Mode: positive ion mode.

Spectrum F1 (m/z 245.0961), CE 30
s (> 25 %): 181.0976 [C9H13N2O2+] | m (5–25 %): 245.0959 [C10H17N2O3S+ (precursor)] | w (≤ 5 %): 86.0965 [C5H12N+], 125.0714, 132.1021 [C6H14NO2+]
Annotation: Likely formula C10H16N2O3S ([M+H]+, ion C10H17N2O3S+). (p = 0.97). tR 219 s.
Structure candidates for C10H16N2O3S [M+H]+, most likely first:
  Cyclo(L-Pro-OMet), C[S+]([O-])CCC1NC(=O)C2CCCN2C1=O: 0.44
  not listed: 0.56

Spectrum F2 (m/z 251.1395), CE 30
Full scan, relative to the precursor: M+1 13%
s (> 25 %): 120.0811 [C8H10N+] | m (5–25 %): 59.0496 [C3H7O+], 104.0708 [C4H10NO2+], 251.1384 [C13H19N2O3+ (precursor)] | w (≤ 5 %): 203.8280
Annotation: The ion is C13H19N2O3+. (p = 0.97). tR 238 s.
Structure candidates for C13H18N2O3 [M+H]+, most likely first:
  COC(=O)C(C)NC(=O)C(N)Cc1ccccc1: 0.19
  not listed: 0.81

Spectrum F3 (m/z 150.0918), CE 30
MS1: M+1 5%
s (> 25 %): 150.0918 [C9H12NO+ (precursor)] | m (5–25 %): 107.0732 [C7H9N+•] | w (≤ 5 %): 91.0693
Annotation: The ion is C9H12NO+. (p = 0.96). tR 226 s.

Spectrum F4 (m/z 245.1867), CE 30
s (> 25 %): 86.0966 [C5H12N+], 132.1022 [C6H14NO2+] | m (5–25 %): 72.0810 [C4H10N+], 245.1873 [C12H25N2O3+ (precursor)] | w (≤ 5 %): 60.9168, 100.0757, 181.0974, 185.1645 [C10H21N2O+]
Annotation: Likely formula C12H24N2O3 ([M+H]+, ion C12H25N2O3+). Likely class: Carboxylic acids and derivatives. (p = 0.95). tR 234 s.
Structure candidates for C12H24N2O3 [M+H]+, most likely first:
  Isoleucylisoleucine, CCC(C)C(N)C(=O)NC(C(=O)O)C(C)CC: 0.06
  Leucylleucine, CC(C)CC(N)C(=O)NC(CC(C)C)C(=O)O: 0.05
  H-Leu-Ile-OH, CCC(C)C(NC(=O)C(N)CC(C)C)C(=O)O: 0.05
  H-Ile-Leu-OH, CCC(C)C(N)C(=O)NC(CC(C)C)C(=O)O: 0.04
  not listed: 0.80

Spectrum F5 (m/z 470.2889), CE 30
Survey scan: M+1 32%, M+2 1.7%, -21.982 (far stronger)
s (> 25 %): 470.2886 [C26H41NNaO5+ (precursor)] | w (≤ 5 %): 197.9458, 395.2569 [C24H36NaO3+], 413.2682 [C24H38NaO4+], 452.2790 [C26H39NNaO4+]
Annotation: Likely formula C26H41NO5 ([M+Na]+, ion C26H41NNaO5+). Likely class: Steroids and steroid derivatives. (p = 0.96). tR 231 s.
Structure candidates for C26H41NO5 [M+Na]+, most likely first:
  CC(CCC(=O)NCC(=O)O)C1CCC2C3CCC4CC(=O)CCC4(C)C3CC(O)C12C (in silico): 0.14
  not listed: 0.86

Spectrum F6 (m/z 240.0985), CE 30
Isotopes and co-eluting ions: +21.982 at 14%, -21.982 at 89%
s (> 25 %): 84.0446 [C4H6NO+], 129.0662 [C5H9N2O2+] | m (5–25 %): 145.0846, 223.0725 [C10H11N2O4+], 240.1004 [C10H14N3O4+ (precursor)] | w (≤ 5 %): 81.0015, 118.8904, 138.8382, 144.0813, 179.1398, 195.0778, 195.1225, 212.1042
Annotation: The ion is C10H14N3O4+. Likely class: Carboxylic acids and derivatives. (p = 0.99). tR 249 s.

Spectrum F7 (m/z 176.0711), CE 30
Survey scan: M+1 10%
s (> 25 %): 81.0337 [C5H5O+] | w (≤ 5 %): 53.0390, 176.0710 [C10H10NO2+ (precursor)]
Annotation: The ion is C10H10NO2+. (p = 0.98). tR 271 s.

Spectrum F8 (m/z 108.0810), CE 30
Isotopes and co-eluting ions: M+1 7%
s (> 25 %): 108.0810 [C7H10N+ (precursor)] | w (≤ 5 %): 65.0388 [C5H5+], 67.0545 [C5H7+], 92.0496 [C6H6N+], 93.0578 [C6H7N+•]
Annotation: The ion is C7H10N+. Likely class: Pyridines and derivatives. (p = 1.00). tR 253 s.

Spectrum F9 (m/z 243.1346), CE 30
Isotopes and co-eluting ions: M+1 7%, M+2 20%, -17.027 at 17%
s (> 25 %): 225.1244 [C11H17N2O3+], 243.1349 [C11H19N2O4+ (precursor)] | m (5–25 %): 85.0287 [C4H5O2+], 147.0921 [C9H11N2+], 161.1076 [C10H13N2+], 165.1031 [C9H13N2O+], 189.1032 [C11H13N2O+], 207.1137 [C11H15N2O2+] | w (≤ 5 %): 135.0916 [C8H11N2+], 177.1029 [C10H13N2O+], 226.1073 [C11H16NO4+]
Annotation: Likely formula C11H18N2O4 ([M+H]+, ion C11H19N2O4+). (p = 0.98). tR 267 s.

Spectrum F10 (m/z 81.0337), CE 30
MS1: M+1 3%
s (> 25 %): 53.0390 [C4H5+], 81.0337 [C5H5O+ (precursor)] | w (≤ 5 %): 51.0233, 54.0344, 65.9937, 66.0171, 79.0541
Annotation: The ion is C5H5O+. (p = 1.00). tR 271 s.
Structure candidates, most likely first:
  cyclopent-2-yn-1-one, O=C1C#CCC1 as [M+H]+: 0.06
  Furfuryl alcohol, OCc1ccco1 as [M+H-H2O]+: 0.05
  not listed: 0.89

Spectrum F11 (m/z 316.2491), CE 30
s (> 25 %): 85.0286 [C4H5O2+], 316.2495 [C17H34NO4+ (precursor)] | m (5–25 %): 60.0812 [C3H10N+], 123.0555, 151.0505, 257.1744 | w (≤ 5 %): 155.1437
Annotation: Fragments are those of a acylcarnitine. Mass fits CAR 10:0, C17H33NO4, as [M+H]+. tR 263 s.

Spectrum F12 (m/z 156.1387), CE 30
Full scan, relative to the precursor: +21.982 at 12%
s (> 25 %): 156.1387 [C9H18NO+ (precursor)] | m (5–25 %): 138.1280 [C9H16N+] | w (≤ 5 %): 63.9051, 79.9296, 110.0603, 113.1070
Annotation: The ion is C9H18NO+. (p = 0.98). tR 258 s.

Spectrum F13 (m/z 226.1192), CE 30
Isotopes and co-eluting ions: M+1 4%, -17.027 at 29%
s (> 25 %): 70.0653 [C4H8N+], 181.0975 [C9H13N2O2+], 209.0926 [C10H13N2O3+] | m (5–25 %): 81.0701 [C6H9+], 84.0446 [C4H6NO+], 95.0857 [C7H11+], 107.0861 [C8H11+], 163.1475, 173.1328 | w (≤ 5 %): 67.0544, 83.0856, 93.0700, 97.0648, 121.1012, 131.0856, 147.1171, 149.1328, 180.1749, 191.1436, 208.0978, 209.0690, 209.1552
Annotation: Likely formula C10H15N3O3 ([M+H]+, ion C10H16N3O3+). Likely class: Carboxylic acids and derivatives. (p = 0.87). tR 216 s.
Structure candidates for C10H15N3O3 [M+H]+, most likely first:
  5-oxo-N-(pyrrolidine-2-carbonyl)pyrrolidine-2-carboxamide, O=C1CCC(C(=O)NC(=O)C2CCCN2)N1: 0.09
  NC(=O)C1CCCN1C(=O)C1CCC(=O)N1: 0.05
  NC(=O)CCC1NC(=O)C2CCCN2C1=O (in silico): 0.04
  not listed: 0.82

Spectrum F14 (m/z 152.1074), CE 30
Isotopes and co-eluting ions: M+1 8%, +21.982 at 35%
s (> 25 %): 96.0446 [C5H6NO+], 152.1074 [C9H14NO+ (precursor)] | m (5–25 %): 57.0703 [C4H9+] | w (≤ 5 %): 89.0593, 110.0600, 124.0757, 134.0969
Annotation: The ion is C9H14NO+. (p = 0.99). tR 253 s.

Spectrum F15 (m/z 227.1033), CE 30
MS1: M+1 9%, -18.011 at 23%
s (> 25 %): 70.0654 [C4H8N+], 181.0978 [C9H13N2O2+], 209.0927 [C10H13N2O3+] | m (5–25 %): 84.0444 [C4H6NO+], 167.0342 [C8H7O4+], 185.0443, 227.1028 [C10H15N2O4+ (precursor)] | w (≤ 5 %): 67.0542, 69.0703, 81.0701, 95.0857, 132.0896, 141.0192, 174.1353, 175.1042, 184.0171, 199.9503, 209.1155, 210.1859
Annotation: Likely formula C10H14N2O4 ([M+H]+, ion C10H15N2O4+). Likely class: Carboxylic acids and derivatives. (p = 0.97). tR 242 s.
Structure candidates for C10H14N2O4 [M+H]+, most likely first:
  Cyclo(Pro-Glu), O=C(O)CCC1NC(=O)C2CCCN2C1=O: 0.57
  PyroGlu-Pro, O=C1CCC(C(=O)N2CCCC2C(=O)O)N1: 0.04
  O=C(O)C1CCC(=O)N1C(=O)C1CCCN1: 0.03
  not listed: 0.36

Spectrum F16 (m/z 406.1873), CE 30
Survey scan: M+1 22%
s (> 25 %): 189.0551 [C11H9O3+], 274.1445 [C16H20NO3+], 406.1877 [C21H28NO7+ (precursor)] | m (5–25 %): 86.0966 [C5H12N+] | w (≤ 5 %): 112.0758, 118.0631, 123.0443, 152.1080, 161.0598, 175.0898
Annotation: The ion is C21H28NO7+. (p = 1.00). tR 264 s.

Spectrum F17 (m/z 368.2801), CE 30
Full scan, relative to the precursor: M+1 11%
s (> 25 %): 85.0286 [C4H5O2+], 368.2807 [C21H38NO4+ (precursor)] | m (5–25 %): 60.0812 [C3H10N+] | w (≤ 5 %): 69.0701, 81.0699, 95.0858, 109.1015, 122.0849, 123.1167, 144.1023, 177.8156, 189.1637
Annotation: The ion is C21H38NO4+. Likely class: Fatty Acyls. (p = 0.99). tR 231 s.

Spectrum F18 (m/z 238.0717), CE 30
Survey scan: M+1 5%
s (> 25 %): 114.0553 [C5H8NO2+], 142.0503 [C6H8NO3+] | m (5–25 %): 84.0447 [C4H6NO+], 164.0710 [C9H10NO2+], 170.0457 [C7H8NO4+], 192.0660 [C10H10NO3+], 238.0712 [C11H12NO5+ (precursor)] | w (≤ 5 %): 68.0499, 81.0338, 96.0447
Annotation: The ion is C11H12NO5+. (p = 1.00). tR 246 s.

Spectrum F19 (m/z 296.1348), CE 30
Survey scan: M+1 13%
s (> 25 %): 71.0493 [C4H7O+], 85.0286 [C4H5O2+], 99.0443 [C5H7O2+], 117.0549 [C5H9O3+], 129.0550 [C6H9O3+], 133.0497 [C5H9O4+], 147.0655 [C6H11O4+], 164.0924 [C6H14NO4+] | m (5–25 %): 69.0336 [C4H5O+], 83.0494 [C5H7O+], 87.0444 [C4H7O2+], 111.0440 [C6H7O2+] | w (≤ 5 %): 57.0336, 57.9538, 72.9869, 220.0946
Annotation: The ion is C11H22NO8+. (p = 1.00). tR 213 s.

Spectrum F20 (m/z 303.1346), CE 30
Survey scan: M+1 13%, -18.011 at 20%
s (> 25 %): 85.0286 [C4H5O2+], 257.1291 [C15H17N2O2+], 303.1354 [C16H19N2O4+ (precursor)] | m (5–25 %): 60.0811 [C3H10N+], 86.0320, 229.1341 [C14H17N2O+], 244.1635, 285.1254 | w (≤ 5 %): 71.0858, 124.1194, 212.1068, 228.0893, 243.1122, 243.1584, 259.1461
Annotation: Likely formula C16H18N2O4 ([M+H]+, ion C16H19N2O4+). (p = 0.71). tR 266 s.
Structure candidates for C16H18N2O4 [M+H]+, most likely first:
  C=CC1=C(C)C(=CC2=C(C)C(CCC(=O)O)C(=O)N2)NC1=O: 0.11
  not listed: 0.89

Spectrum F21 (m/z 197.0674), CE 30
s (> 25 %): 197.0675 [C7H9N4O3+ (precursor)] | m (5–25 %): 140.0458 [C5H6N3O2+] | w (≤ 5 %): 151.0758, 158.0565 [C5H8N3O3+], 182.0440
Annotation: Likely formula C7H8N4O3 ([M+H]+, ion C7H9N4O3+). Likely class: Imidazopyrimidines. (p = 0.99). tR 269 s.
Structure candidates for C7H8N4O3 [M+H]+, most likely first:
  1,7-dimethyluric acid, Cn1c(=O)[nH]c2[nH]c(=O)n(C)c2c1=O: 0.34
  not listed: 0.66

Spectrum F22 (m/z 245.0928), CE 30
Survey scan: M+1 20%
s (> 25 %): 170.0605 [C11H8NO+] | w (≤ 5 %): 108.0447, 150.0918
Annotation: Likely formula C13H12N2O3 ([M+H]+, ion C13H13N2O3+). (p = 0.99). tR 269 s.
Structure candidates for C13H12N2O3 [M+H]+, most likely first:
  Indolyl-3-acryloylglycine, O=C(O)CNC(=O)C=Cc1c[nH]c2ccccc12: 0.16
  2-[3-(1H-indol-2-yl)prop-2-enoylamino]acetic acid, O=C(O)CNC(=O)C=Cc1cc2ccccc2[nH]1: 0.15
  2-[(4-pyrrol-1-ylbenzoyl)amino]acetic acid, O=C(O)CNC(=O)c1ccc(-n2cccc2)cc1: 0.03
  not listed: 0.66

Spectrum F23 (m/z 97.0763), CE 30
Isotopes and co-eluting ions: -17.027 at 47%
s (> 25 %): 97.0763 [C5H9N2+ (precursor)] | m (5–25 %): 56.0499 [C3H6N+] | w (≤ 5 %): 70.0655 [C4H8N+], 71.0028, 88.9693
Annotation: The ion is C5H9N2+. (p = 0.99). tR 264 s.

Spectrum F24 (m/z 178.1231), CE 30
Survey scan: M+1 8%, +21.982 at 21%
s (> 25 %): 178.1228 [C11H16NO+ (precursor)] | w (≤ 5 %): 107.0736 [C7H9N+•], 108.0810 [C7H10N+]
Annotation: The ion is C11H16NO+. (p = 0.99). tR 229 s.

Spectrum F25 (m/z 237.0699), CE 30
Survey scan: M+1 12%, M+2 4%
s (> 25 %): 237.0698 [C11H13N2O2S+ (precursor)] | m (5–25 %): 162.0792 [C9H10N2O+•], 195.0593 [C9H11N2OS+], 204.0899 [C11H12N2O2+•], 206.0514 [C10H10N2OS+•] | w (≤ 5 %): 163.0326 [C8H7N2S+], 163.0632 [C9H9NO2+•], 178.0324 [C9H8NOS+], 180.0356, 194.0512, 196.0429 [C9H10NO2S+], 205.0432 [C10H9N2OS+], 222.0465
Annotation: Likely formula C11H12N2O2S ([M+H]+, ion C11H13N2O2S+). (p = 0.81). tR 269 s.

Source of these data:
Organism or sample type: Homo sapiens
Mass spectrometer: Thermo Q Exactive Plus Orbitrap
Study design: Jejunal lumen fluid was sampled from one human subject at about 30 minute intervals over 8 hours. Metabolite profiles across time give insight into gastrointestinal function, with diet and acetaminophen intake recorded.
Time: time point 8
Method: HILIC, positive mode
Material: jejunum lumen supernatant
Run details: factor: Time point 8
Project: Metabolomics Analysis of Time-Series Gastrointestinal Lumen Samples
